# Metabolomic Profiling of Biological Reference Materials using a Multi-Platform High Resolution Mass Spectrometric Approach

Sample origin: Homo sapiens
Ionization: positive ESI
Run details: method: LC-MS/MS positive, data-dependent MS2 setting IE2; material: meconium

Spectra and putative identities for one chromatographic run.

MsmsSpectrum(Id="F1", PrecursorCharge="1+", RetentionTimeS=196, PrecursorMz=332.1080, mz=[60.0446, 84.0443, 88.0392, 106.0498, 139.0500, 155.0813, 157.0607, 181.0606, 199.0711, 203.0659, 209.0565, 221.0764, 227.0659, 268.0908, 296.0876, 314.0981], I=[20, 16, 23, 100, 4, 3, 2, 20, 15, 15, 3, 6, 20, 9, 8, 32], assignment=["C2H6NO+", "C4H6NO+", "C3H6NO2+", "C3H8NO3+", "", "", "", "C8H9N2O3+", "C8H11N2O4+", "C7H11N2O5+", "", "C7H13N2O6+", "C9H11N2O5+", "", "C12H14N3O6+ loss of 2 H2O", "C12H16N3O7+ loss of H2O"])
Likely formula C12H17N3O8 ([M+H]+, ion C12H18N3O8+). Estimated probability 0.87.
Possible structures (probability): Glu-Asp-Ser, NC(CCC(=O)O)C(=O)NC(CC(=O)O)C(=O)NC(CO)C(=O)O as [M+H-H2O]+: 8% | O=C(O)CC(NC(=O)C1CCC(=O)N1)C(=O)NC(CO)C(=O)O as [M+H]+ (in silico): 5% | something else: 87%

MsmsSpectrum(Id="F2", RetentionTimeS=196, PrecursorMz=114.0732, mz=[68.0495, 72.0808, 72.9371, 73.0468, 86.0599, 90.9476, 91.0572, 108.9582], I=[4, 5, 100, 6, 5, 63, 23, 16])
Unknown.

MsmsSpectrum(Id="F3", PrecursorCharge="1+", RetentionTimeS=201, PrecursorMz=334.1122, mz=[60.0445, 85.0283, 126.0548, 134.0602, 136.0392, 138.0546, 150.0549, 151.0389, 152.0707, 168.0653, 178.0496, 179.0335, 182.0446, 196.0602, 197.0443, 214.0706, 238.0711, 256.0821, 274.0917, 298.0910, 316.1024, 334.1122], I=[20, 8, 9, 11, 7, 9, 24, 14, 9, 13, 47, 76, 70, 73, 18, 18, 35, 26, 27, 16, 56, 100], assignment=["C2H6NO+", "C4H5O2+", "C6H8NO2+", "C8H8NO+", "C7H6NO2+", "C7H8NO2+", "C8H8NO2+", "C8H7O3+", "C8H10NO2+", "C8H10NO3+", "C9H8NO3+", "C9H7O4+", "C8H8NO4+", "C9H10NO4+", "C9H9O5+", "C9H12NO5+", "C11H12NO5+ loss of C2H8O4", "C11H14NO6+ loss of C2H6O3", "C11H16NO7+ loss of C2H4O2", "C13H16NO7+ loss of 2 H2O", "C13H18NO8+ loss of H2O", "precursor"])
Ion formula C13H20NO9+; adduct and structure open. Estimated probability 1.00.
Possible structures (probability): 5-N-Acetyl-9-O-acetyl-2-deoxy-2,3-didehydro-neuraminic acid, CC(=O)NC1C(O)C=C(C(=O)O)OC1C(O)C(O)COC(C)=O as [M+H]+: 15% | N-Acetyl-9-O-acetylneuraminic acid, CC(=O)NC1C(O)CC(O)(C(=O)O)OC1C(O)C(O)COC(C)=O as [M+H-H2O]+: 10% | CC(=O)NC1C(O)CC2(OC(C)=O)OC1C(C(O)CO)OC2=O as [M+H]+: 5% | CC(=O)NC1C(O)CC2(O)OC1C(C(O)COC(C)=O)OC2=O as [M+H]+: 3% | something else: 67%

MsmsSpectrum(Id="F4", PrecursorCharge="1+", RetentionTimeS=209, PrecursorMz=262.0911, mz=[56.0691, 60.0446, 81.0334, 83.0490, 85.0285, 100.0393, 101.0233, 109.0282, 116.0524, 118.0496, 123.9539, 127.0386, 144.0657, 162.0758, 212.0562, 226.0709, 244.0818, 244.1177, 262.0913], I=[3, 18, 17, 4, 7, 25, 8, 11, 7, 8, 4, 28, 21, 15, 4, 10, 23, 7, 100], assignment=["", "C2H6NO+", "C5H5O+", "C5H7O+", "C4H5O2+", "C4H6NO2+", "C4H5O3+", "C6H5O2+", "", "C4H8NO3+", "", "C6H7O3+", "C6H10NO3+", "C6H12NO4+", "", "C10H12NO5+ loss of 2 H2O", "C10H14NO6+ loss of H2O", "", "precursor"])
Ion formula probably C10H16NO7+. Estimated probability 0.86.

MsmsSpectrum(Id="F5", PrecursorCharge="1+", RetentionTimeS=212, PrecursorMz=302.0973, mz=[76.0392, 84.0443, 88.0391, 116.0338, 134.0446, 139.0500, 141.0656, 153.0291, 155.0809, 156.0289, 169.0605, 170.0557, 173.0555, 181.0604, 191.0659, 199.0711, 209.0551, 210.0866, 227.0657, 256.0918, 284.0870, 302.0972], I=[56, 69, 39, 8, 63, 12, 9, 19, 16, 6, 17, 19, 23, 71, 60, 66, 20, 6, 100, 5, 16, 6], assignment=["C2H6NO2+", "C4H6NO+", "C3H6NO2+", "C4H6NO3+", "C4H8NO4+", "C6H7N2O2+", "C6H9N2O2+", "C6H5N2O3+", "C7H11N2O2+", "C6H6NO4+", "C7H9N2O3+", "C6H8N3O3+", "C6H9N2O4+", "C8H9N2O3+", "C6H11N2O5+", "C8H11N2O4+", "C9H9N2O4+ loss of C2H7NO3", "C9H12N3O3+ loss of C2H4O4", "C9H11N2O5+ loss of C2H5NO2", "C10H14N3O5+ loss of CH2O2", "C11H14N3O6+ loss of H2O", "precursor"])
Likely formula C11H15N3O7 ([M+H]+, ion C11H16N3O7+). Estimated probability 0.81.
Possible structures (probability): Glutamyl-aspartyl-glycine, NC(CCC(=O)O)C(=O)NC(CC(=O)O)C(=O)NCC(=O)O as [M+H-H2O]+: 13% | O=C(O)CNC(=O)C(CC(=O)O)NC(=O)C1CCC(=O)N1 as [M+H]+ (in silico): 6% | something else: 81%

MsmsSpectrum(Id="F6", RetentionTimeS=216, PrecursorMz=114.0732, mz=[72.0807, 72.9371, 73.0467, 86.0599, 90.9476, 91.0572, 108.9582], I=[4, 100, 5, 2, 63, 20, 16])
Unassigned.

MsmsSpectrum(Id="F7", PrecursorCharge="1+", RetentionTimeS=216, PrecursorMz=243.0856, mz=[53.9719, 57.0337, 67.8915, 69.0335, 72.0171, 73.0284, 83.0491, 97.0285, 99.0443, 111.0434, 129.0547, 147.0647, 189.7909, 234.0591, 243.0818], I=[4, 17, 5, 100, 5, 6, 20, 9, 14, 12, 36, 11, 5, 6, 8], assignment=["", "C3H5O+", "", "C4H5O+", "", "C3H5O2+", "C5H7O+", "C5H5O2+", "C5H7O2+", "C6H7O2+", "C6H9O3+", "C6H11O4+ loss of C5H4O2", "", "", ""])
Likely formula C11H14O6 ([M+H]+, ion C11H15O6+). Estimated probability 0.74.
Possible structures for C11H14O6 [M+H]+ (probability): CC(=O)C=CC(=O)OC1COC2C(O)COC12: 34% | C=C(O)C=CC(=O)OC1COC2C(O)COC12: 9% | CC=CC(=O)OCC1=CC(O)C(O)C(O)C1=O: 5% | something else: 52%

MsmsSpectrum(Id="F8", PrecursorCharge="1+", RetentionTimeS=220, PrecursorMz=220.0631, mz=[76.0215, 77.0054, 99.0440, 112.0841, 127.0387, 134.0443, 145.0497, 160.0424, 174.1123, 184.0426, 198.8472, 202.0535, 220.0631], I=[100, 24, 21, 6, 23, 14, 9, 24, 19, 8, 6, 55, 29], assignment=["C2H6NS+", "C2H5OS+", "C5H7O2+", "", "C6H7O3+ loss of C2H7NOS", "C4H8NO4+ loss of C4H6S", "C6H9O4+ loss of C2H5NS", "C6H10NO2S+ loss of C2H4O2", "", "C8H10NO2S+ loss of 2 H2O", "", "C8H12NO3S+ loss of H2O", "precursor"])
Ion formula probably C8H14NO4S+. Estimated probability 0.74.

MsmsSpectrum(Id="F9", PrecursorCharge="1+", RetentionTimeS=221, PrecursorMz=139.0500, mz=[65.0384, 68.0496, 68.9971, 72.9370, 93.0699, 94.0412, 95.0489, 95.0602, 96.0442, 97.0649, 111.0074, 111.0441, 111.0551, 111.0807, 111.9172, 113.9637, 121.0283, 121.0395, 122.0599, 131.9740, 139.0500], I=[3, 4, 62, 5, 6, 5, 5, 7, 4, 4, 39, 6, 7, 4, 4, 9, 53, 100, 51, 4, 100], assignment=["", "", "C3HO2+ loss of C3H6N2", "", "", "", "", "C5H7N2+ loss of CO2", "C5H6NO+ loss of HNCO", "", "", "", "C5H7N2O+ loss of CO", "", "", "", "", "C6H5N2O+ loss of H2O", "", "", "precursor"])
Likely formula C6H6N2O2 ([M+H]+, ion C6H7N2O2+). Estimated probability 0.98.
Possible structures for C6H6N2O2 [M+H]+ (probability): 2-aminonicotinic acid, Nc1ncccc1C(=O)O: 27% | Urocanic acid, O=C(O)C=Cc1cnc[nH]1: 11% | 2-methanimidoyl-1H-pyrrole-3-carboxylic acid, N=Cc1[nH]ccc1C(=O)O: 4% | 1H-diazepine-5-carboxylic acid, O=C(O)C1=CC=NNC=C1: 3% | something else: 55%

MsmsSpectrum(Id="F10", PrecursorCharge="1+", RetentionTimeS=223, PrecursorMz=271.0895, mz=[84.0806, 88.9112, 121.0173, 128.0706, 138.9926, 140.8150, 142.0475, 170.0422, 209.0885, 227.0625, 253.0778, 271.0896], I=[2, 2, 2, 3, 2, 2, 25, 29, 2, 2, 9, 100], assignment=["C5H10N+", "", "", "C6H10NO2+", "", "", "C4H9NNaO3+", "C5H9NNaO4+", "C8H14N2NaO3+ loss of CH2O3", "", "", "precursor"])
Likely formula C9H16N2O6 ([M+Na]+, ion C9H16N2NaO6+). Likely class: Carboxylic acids and derivatives. Estimated probability 0.96.

MsmsSpectrum(Id="F11", PrecursorCharge="1+", RetentionTimeS=226, PrecursorMz=121.0395, mz=[56.0497, 61.9280, 65.0386, 66.0338, 84.9596, 91.0540, 93.0446, 93.0699, 102.8789, 102.9701, 103.0538, 121.0394], I=[1, 2, 2, 3, 8, 2, 33, 7, 1, 2, 1, 100], assignment=["", "", "C5H5+ loss of CN2O", "C4H4N+ loss of C2HNO", "", "", "C5H5N2+ loss of CO", "", "", "", "", "precursor"])
Ion formula C6H5N2O+; adduct and structure open. Estimated probability 1.00.
Possible structures for C6H6N2O2 [M+H-H2O]+ (probability): Urocanic acid, O=C(O)C=Cc1cnc[nH]1: 30% | something else: 70%

MsmsSpectrum(Id="F12", PrecursorCharge="1+", RetentionTimeS=229, PrecursorMz=213.0864, mz=[56.0498, 70.0288, 84.0442, 88.0755, 125.0705, 130.0497, 167.0810, 171.0761, 185.0553, 213.0866], I=[2, 8, 14, 5, 4, 11, 6, 100, 4, 73], assignment=["", "C3H4NO+", "C4H6NO+", "C4H10NO+", "", "C5H8NO3+ loss of C4H5NO", "C8H11N2O2+ loss of CH2O2", "C7H11N2O3+ loss of C2H2O", "", "precursor"])
Ion formula C9H13N2O4+; adduct and structure open. Estimated probability 0.99.

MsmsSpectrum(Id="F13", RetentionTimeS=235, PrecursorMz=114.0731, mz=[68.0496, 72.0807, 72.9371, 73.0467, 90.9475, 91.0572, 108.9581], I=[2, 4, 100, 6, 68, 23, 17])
Unassigned.

MsmsSpectrum(Id="F14", PrecursorCharge="1+", RetentionTimeS=240, PrecursorMz=246.0966, mz=[82.0652, 83.0490, 85.0282, 100.0391, 100.0754, 101.0232, 110.0599, 111.0439, 116.0702, 118.0496, 128.0704, 129.0540, 138.0545, 146.0809, 152.0706, 164.0705, 180.0653, 182.0805, 192.0653, 210.0757, 228.0860, 246.0965], I=[2, 3, 3, 8, 2, 7, 12, 6, 2, 1, 24, 2, 3, 24, 3, 5, 8, 3, 2, 33, 30, 100], assignment=["C5H8N+", "C5H7O+", "C4H5O2+", "C4H6NO2+", "C5H10NO+", "C4H5O3+", "C6H8NO+", "C6H7O2+", "C5H10NO2+", "C4H8NO3+", "C6H10NO2+", "C6H9O3+", "C7H8NO2+", "C6H12NO3+", "C8H10NO2+ loss of C2H6O4", "C9H10NO2+ loss of CH6O4", "C9H10NO3+ loss of CH6O3", "C9H12NO3+ loss of CH2O2 + H2O", "C10H10NO3+ loss of 3 H2O", "C10H12NO4+ loss of 2 H2O", "C10H14NO5+ loss of H2O", "precursor"])
Ion formula C10H16NO6+; adduct and structure open. Estimated probability 1.00.

MsmsSpectrum(Id="F15", PrecursorCharge="1+", RetentionTimeS=245, PrecursorMz=124.0392, mz=[53.0389, 56.0496, 62.8914, 64.9273, 68.0497, 74.8831, 78.0333, 80.0495, 96.0442, 96.0806, 112.0390, 124.0392], I=[8, 3, 2, 10, 10, 2, 2, 3, 28, 5, 4, 100], assignment=["C4H5+ loss of C2HNO2", "", "", "", "C4H6N+ loss of C2O2", "", "C5H4N+ loss of CH2O2", "C5H6N+ loss of CO2", "C5H6NO+ loss of CO", "", "", "precursor"])
Ion formula C6H6NO2+; adduct and structure open. Estimated probability 1.00.
Possible structures for C6H7NO3 [M+H-H2O]+ (probability): 3-hydroxy-5-(hydroxymethyl)-1H-pyridin-2-one, O=c1[nH]cc(CO)cc1O: 7% | 2-hydroxy-1-methylpyrrole-3-carboxylic acid, Cn1ccc(C(=O)O)c1O: 5% | 1-(hydroxymethyl)pyrrole-2-carboxylic acid, O=C(O)c1cccn1CO: 3% | something else: 85%

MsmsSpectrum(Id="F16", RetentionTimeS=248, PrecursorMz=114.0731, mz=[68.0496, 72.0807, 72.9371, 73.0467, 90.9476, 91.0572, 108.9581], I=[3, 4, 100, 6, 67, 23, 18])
Unassigned.

MsmsSpectrum(Id="F17", PrecursorCharge="1+", RetentionTimeS=249, PrecursorMz=224.0545, mz=[110.0599, 122.0604, 124.0757, 128.0346, 140.0703, 150.0547, 152.0705, 154.0508, 156.9971, 168.0652, 178.0498, 180.0651, 196.0603, 199.0446, 206.0450, 206.1027, 208.0314, 224.0578], I=[4, 3, 12, 3, 3, 29, 45, 3, 3, 13, 42, 15, 100, 5, 11, 3, 4, 32], assignment=["C6H8NO+", "", "C7H10NO+ loss of C3O4", "", "", "C8H8NO2+ loss of C2H2O3", "C8H10NO2+ loss of C2O3", "", "", "C8H10NO3+ loss of C2O2", "C9H8NO3+ loss of CH2O2", "C9H10NO3+ loss of CO2", "C9H10NO4+ loss of CO", "", "C10H8NO4+ loss of H2O", "", "", ""])
Ion formula C10H10NO5+; adduct and structure open. Estimated probability 0.99.

MsmsSpectrum(Id="F18", PrecursorCharge="1+", RetentionTimeS=251, PrecursorMz=322.0760, mz=[84.0444, 102.0549, 128.0341, 129.0181, 130.0497, 148.0602, 157.0137, 212.0544, 221.2611, 222.0398, 240.0498, 258.0602, 276.0718, 316.3658], I=[25, 35, 13, 16, 100, 37, 7, 12, 5, 8, 72, 30, 31, 6], assignment=["C4H6NO+", "C4H8NO2+", "C5H6NO3+", "C5H5O4+", "C5H8NO3+", "C5H10NO4+", "C6H5O5+", "C9H10NO5+", "", "C10H8NO5+", "C10H10NO6+ loss of CH6O4", "C10H12NO7+ loss of CH2O2 + H2O", "C10H14NO8+ loss of CH2O2", ""])
Likely formula C11H15NO10 ([M+H]+, ion C11H16NO10+). Likely class: Carboxylic acids and derivatives. Estimated probability 0.99.
Possible structures for C11H15NO10 [M+H]+ (probability): O=C(O)CCC(NC(=O)CC(O)(CC(=O)O)C(=O)O)C(=O)O: 41% | O=C(O)CCC(NC(=O)C(O)(CC(=O)O)CC(=O)O)C(=O)O: 18% | NC(CCC(=O)O)C(=O)OC(CC(=O)O)(CC(=O)O)C(=O)O: 4% | NC(CCC(=O)OC(CC(=O)O)(CC(=O)O)C(=O)O)C(=O)O: 4% | NC(CCC(=O)OC(C(=O)O)C(CC(=O)O)C(=O)O)C(=O)O: 4% | something else: 29%

MsmsSpectrum(Id="F19", PrecursorCharge="1+", RetentionTimeS=268, PrecursorMz=582.2488, mz=[60.0447, 74.0597, 84.0442, 116.0704, 126.0548, 138.0548, 144.0654, 168.0653, 186.0758, 199.1075, 204.0864, 217.1179, 366.1386, 420.1991], I=[3, 2, 2, 13, 29, 9, 10, 7, 39, 4, 50, 100, 23, 5], assignment=["", "", "", "C5H10NO2+", "C6H8NO2+", "C7H8NO2+", "C6H10NO3+", "C8H10NO3+", "C8H12NO4+", "", "C8H14NO5+", "C9H17N2O4+", "C14H24NO10+", ""])
Likely formula C23H39N3O14 ([M+H]+, ion C23H40N3O14+). Likely class: Organooxygen compounds. Estimated probability 0.96.
Possible structures for C23H39N3O14 [M+H]+ (probability): CC(=O)NC1C(OC(C)C(N)C(=O)N2CCCC2C(=O)O)OC(CO)C(O)C1OC1OC(CO)C(O)C(O)C1O (in silico): 16% | something else: 84%

MsmsSpectrum(Id="F20", PrecursorCharge="1+", RetentionTimeS=273, PrecursorMz=191.0546, mz=[57.0337, 59.0495, 69.0336, 83.0126, 85.0281, 87.0441, 97.0284, 99.0072, 99.0440, 101.0231, 113.0230, 114.0310, 115.0389, 117.0181, 117.0548, 127.0389, 129.0177, 129.0544, 143.0338, 155.0336, 173.0441, 191.0541], I=[16, 6, 6, 5, 11, 5, 12, 9, 16, 4, 6, 8, 13, 92, 4, 32, 4, 21, 100, 27, 32, 4], assignment=["C3H5O+", "C3H7O+", "C4H5O+", "C4H3O2+", "C4H5O2+", "C4H7O2+", "C5H5O2+ loss of C2H6O4", "C4H3O3+ loss of C3H8O3", "C5H7O2+ loss of C2H4O4", "", "C5H5O3+ loss of C2H6O3", "", "C5H7O3+ loss of C2H4O3", "C4H5O4+ loss of C3H6O2", "C5H9O3+ loss of C2H2O3", "C6H7O3+ loss of CH2O2 + H2O", "", "C6H9O3+ loss of CH2O3", "C6H7O4+ loss of CH4O2", "C7H7O4+ loss of 2 H2O", "C7H9O5+ loss of H2O", "precursor"])
Ion formula C7H11O6+; adduct and structure open. Estimated probability 1.00.

MsmsSpectrum(Id="F21", PrecursorCharge="1+", RetentionTimeS=274, PrecursorMz=239.0578, mz=[56.9366, 57.0700, 58.0654, 70.9550, 77.0055, 85.0281, 87.0278, 89.0598, 95.0156, 99.0441, 109.1011, 127.0386, 131.9098, 142.0475, 145.0492, 161.0701, 179.2244, 195.0737, 221.0480], I=[4, 4, 4, 4, 82, 29, 4, 11, 5, 23, 4, 54, 5, 6, 100, 5, 5, 9, 9], assignment=["", "", "", "", "C2H5OS+", "C4H5O2+", "", "C4H9O2+", "C2H7O2S+", "C5H7O2+", "C8H13+", "C6H7O3+", "", "", "C6H9O4+ loss of C2H6O2S", "", "", "", "C8H13O5S+ loss of H2O"])
Ion formula probably C8H15O6S+. Estimated probability 0.80.
Possible structures for C8H14O6S [M+H]+ (probability): OCC1OC(OCC=S)C(O)C(O)C1O: 11% | CC(=O)SC1OC(CO)C(O)C(O)C1O: 7% | something else: 82%

MsmsSpectrum(Id="F22", PrecursorCharge="1+", RetentionTimeS=275, PrecursorMz=173.0442, mz=[57.0337, 59.0494, 61.0285, 99.0075, 99.0439, 117.0180, 127.0387, 129.0545, 143.0338, 155.0337, 173.0441], I=[26, 4, 2, 28, 3, 100, 4, 2, 13, 5, 7], assignment=["C3H5O+", "", "", "C4H3O3+ loss of C3H6O2", "", "C4H5O4+ loss of C3H4O", "", "", "C6H7O4+ loss of CH2O", "C7H7O4+ loss of H2O", "precursor"])
Ion formula C7H9O5+; adduct and structure open. Estimated probability 1.00.

MsmsSpectrum(Id="F23", PrecursorCharge="1+", RetentionTimeS=277, PrecursorMz=300.1184, mz=[59.9456, 65.0697, 76.0393, 77.9331, 84.0441, 86.0601, 132.0655, 136.0621, 137.9846, 189.0865, 197.0918, 210.0869, 225.0866, 272.1241, 282.1079, 300.1183], I=[2, 3, 8, 4, 4, 16, 36, 4, 3, 8, 18, 11, 46, 8, 18, 100], assignment=["", "", "C2H6NO2+", "", "C4H6NO+", "C4H8NO+", "C5H10NO3+", "", "", "C7H13N2O4+", "C9H13N2O3+", "C9H12N3O3+ loss of C3H6O3", "C10H13N2O4+ loss of C2H5NO2", "C11H18N3O5+ loss of CO", "C12H16N3O5+ loss of H2O", "precursor"])
Ion formula C12H18N3O6+; adduct and structure open. Likely class: Carboxylic acids and derivatives. Estimated probability 0.97.
Possible structures for C12H19N3O7 [M+H-H2O]+ (probability): NC(CCC(=O)O)C(=O)N1CC(O)CC1C(=O)NCC(=O)O (in silico): 12% | NC(CCC(=O)O)C(=O)N1CCC(O)C1C(=O)NCC(=O)O (in silico): 4% | something else: 84%

MsmsSpectrum(Id="F24", PrecursorCharge="1+", RetentionTimeS=279, PrecursorMz=177.0391, mz=[57.0338, 69.0335, 85.0283, 91.1051, 95.0126, 97.0283, 111.0076, 113.0232, 128.9506, 129.0180, 135.9453, 136.0617, 141.0180, 146.9612, 153.9559, 158.9601, 159.0289, 177.0385], I=[9, 10, 36, 2, 100, 7, 3, 18, 5, 15, 3, 6, 29, 6, 3, 3, 3, 4], assignment=["C3H5O+", "C4H5O+", "C4H5O2+ loss of C2H4O4", "", "C5H3O2+ loss of CH6O4", "C5H5O2+ loss of CH4O4", "C5H3O3+ loss of CH6O3", "C5H5O3+ loss of CH2O2 + H2O", "", "C5H5O4+ loss of CH4O2", "", "", "C6H5O4+ loss of 2 H2O", "", "", "", "", "precursor"])
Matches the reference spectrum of Ascorbic acid. Formula C6H8O6, ion [M+H]+, structure OC(CO)C1OC(=O)C(O)=C1O. Alternative with the same formula: OCC(O)c1oc(O)c(O)c1O.

MsmsSpectrum(Id="F25", PrecursorCharge="1+", RetentionTimeS=286, PrecursorMz=212.0551, mz=[56.0498, 84.0444, 129.0180, 166.0497, 184.0602, 194.0448, 212.0550], I=[90, 2, 13, 100, 20, 5, 24], assignment=["C3H6N+", "", "C5H5O4+ loss of C4H5NO", "C8H8NO3+ loss of CH2O2", "C8H10NO4+ loss of CO", "C9H8NO4+ loss of H2O", "precursor"])
Ion formula C9H10NO5+; adduct and structure open. Likely class: Carboxylic acids and derivatives. Estimated probability 0.99.
